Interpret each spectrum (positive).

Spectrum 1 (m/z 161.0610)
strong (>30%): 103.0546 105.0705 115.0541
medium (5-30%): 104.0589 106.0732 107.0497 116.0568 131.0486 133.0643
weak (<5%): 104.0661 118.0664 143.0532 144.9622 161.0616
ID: Likely formula C10H8O2 ([M+H]+, ion C10H9O2+). Estimated probability 0.95. RT = 5.6 min.
Ranked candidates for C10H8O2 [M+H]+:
  2,6-Dihydroxynaphthalene, Oc1ccc2cc(O)ccc2c1: 0.30
  1,6-Dihydroxynaphthalene, Oc1ccc2c(O)cccc2c1: 0.15
  2,7-dihydroxynaphthalene, Oc1ccc2ccc(O)cc2c1: 0.11
  8-oxo-5H-naphthalen-5-ylium-1-olate, O=C1C=CCc2cccc(O)c21: 0.04
  1,5-Dihydroxynaphthalene, Oc1cccc2c(O)cccc12: 0.03
  none of these: 0.37
Peak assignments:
  103.0546 C8H7+
  105.0705 C8H9+
  107.0497 C7H7O+
  115.0541 C9H7+
  131.0486 C9H7O+
  133.0643 C9H9O+
  161.0616 precursor

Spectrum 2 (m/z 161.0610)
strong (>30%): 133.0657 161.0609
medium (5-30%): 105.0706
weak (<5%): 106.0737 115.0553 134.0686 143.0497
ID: Ion formula C10H9O2+; adduct and structure open. Estimated probability 1.00. RT = 5.6 min.
Peak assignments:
  105.0706 C8H9+
  133.0657 C9H9O+
  143.0497 C10H7O+
  161.0609 precursor

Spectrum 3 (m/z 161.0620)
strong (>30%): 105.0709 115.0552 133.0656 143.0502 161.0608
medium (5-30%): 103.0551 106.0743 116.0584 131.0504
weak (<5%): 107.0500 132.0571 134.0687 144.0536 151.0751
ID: Likely formula C10H8O2 ([M+H]+, ion C10H9O2+). Estimated probability 0.96. RT = 5.6 min.
Ranked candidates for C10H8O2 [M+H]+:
  2,6-Dihydroxynaphthalene, Oc1ccc2cc(O)ccc2c1: 0.30
  1,6-Dihydroxynaphthalene, Oc1ccc2c(O)cccc2c1: 0.15
  2,7-dihydroxynaphthalene, Oc1ccc2ccc(O)cc2c1: 0.11
  8-oxo-5H-naphthalen-5-ylium-1-olate, O=C1C=CCc2cccc(O)c21: 0.04
  1,5-Dihydroxynaphthalene, Oc1cccc2c(O)cccc12: 0.03
  none of these: 0.37
Peak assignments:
  103.0551 C8H7+
  115.0552 C9H7+
  133.0656 C9H9O+
  161.0608 precursor

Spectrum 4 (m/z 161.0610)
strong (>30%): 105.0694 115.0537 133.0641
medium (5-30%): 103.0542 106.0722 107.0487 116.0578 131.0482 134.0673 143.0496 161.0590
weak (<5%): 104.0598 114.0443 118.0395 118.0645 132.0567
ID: Likely formula C10H8O2 ([M+H]+, ion C10H9O2+). Estimated probability 0.96. RT = 5.6 min.
Ranked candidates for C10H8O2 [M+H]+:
  2,6-Dihydroxynaphthalene, Oc1ccc2cc(O)ccc2c1: 0.30
  1,6-Dihydroxynaphthalene, Oc1ccc2c(O)cccc2c1: 0.15
  2,7-dihydroxynaphthalene, Oc1ccc2ccc(O)cc2c1: 0.11
  8-oxo-5H-naphthalen-5-ylium-1-olate, O=C1C=CCc2cccc(O)c21: 0.04
  1,5-Dihydroxynaphthalene, Oc1cccc2c(O)cccc12: 0.03
  none of these: 0.37
Peak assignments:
  103.0542 C8H7+
  105.0694 C8H9+
  107.0487 C7H7O+
  115.0537 C9H7+
  131.0482 C9H7O+
  133.0641 C9H9O+
  143.0496 C10H7O+
  161.0590 precursor

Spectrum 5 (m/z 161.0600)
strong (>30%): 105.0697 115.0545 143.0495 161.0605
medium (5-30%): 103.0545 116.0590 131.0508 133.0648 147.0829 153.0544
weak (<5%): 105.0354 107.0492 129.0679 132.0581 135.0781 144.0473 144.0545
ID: Likely formula C10H8O2 ([M+H]+, ion C10H9O2+). Estimated probability 0.94. RT = 5.7 min.
Ranked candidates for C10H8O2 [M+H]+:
  2,6-Dihydroxynaphthalene, Oc1ccc2cc(O)ccc2c1: 0.30
  1,6-Dihydroxynaphthalene, Oc1ccc2c(O)cccc2c1: 0.15
  2,7-dihydroxynaphthalene, Oc1ccc2ccc(O)cc2c1: 0.11
  8-oxo-5H-naphthalen-5-ylium-1-olate, O=C1C=CCc2cccc(O)c21: 0.04
  1,5-Dihydroxynaphthalene, Oc1cccc2c(O)cccc12: 0.03
  none of these: 0.37
Peak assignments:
  103.0545 C8H7+
  105.0697 C8H9+
  115.0545 C9H7+
  133.0648 C9H9O+
  143.0495 C10H7O+
  161.0605 precursor

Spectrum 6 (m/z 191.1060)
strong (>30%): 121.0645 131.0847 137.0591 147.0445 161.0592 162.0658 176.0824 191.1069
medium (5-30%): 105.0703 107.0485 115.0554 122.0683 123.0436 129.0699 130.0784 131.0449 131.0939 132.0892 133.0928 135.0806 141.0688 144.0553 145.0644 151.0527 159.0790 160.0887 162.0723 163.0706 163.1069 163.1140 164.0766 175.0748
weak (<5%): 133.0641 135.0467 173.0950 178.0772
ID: Ion formula C12H15O2+; adduct and structure open. Estimated probability 0.94. RT = 6.7 min.
Ranked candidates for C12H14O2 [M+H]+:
  Precocene I, COc1ccc2c(c1)OC(C)(C)C=C2: 0.30
  COc1ccc2c(c1)C=CC(C)(C)O2: 0.05
  Acremine C, Cc1cc2c(cc1O)C=CC(C)(C)O2: 0.05
  none of these: 0.60
Peak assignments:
  105.0703 C8H9+
  107.0485 C7H7O+
  123.0436 C7H7O2+
  129.0699 C10H9+
  131.0847 C10H11+
  133.0641 C9H9O+
  135.0806 C9H11O+
  137.0591 C8H9O2+
  145.0644 C10H9O+
  147.0445 C9H7O2+
  160.0887 C11H12O+•
  161.0592 C10H9O2+
  175.0748 C11H11O2+
  176.0824 C11H12O2+•
  191.1069 precursor

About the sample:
Organism listed for the study: Fungus from Brazilian amazon
MS platform: Xevo G2-S QTof
Study design: Metabolomic profiling of fungal isolates from the Brazilian Amazon. Each run is a different isolate extract, with no designed comparison between conditions.
Setting: Brazilian Amazon
Method: Xevo G2-S QTof
Title: Metabolomic of Fungus from Brazilian amazon
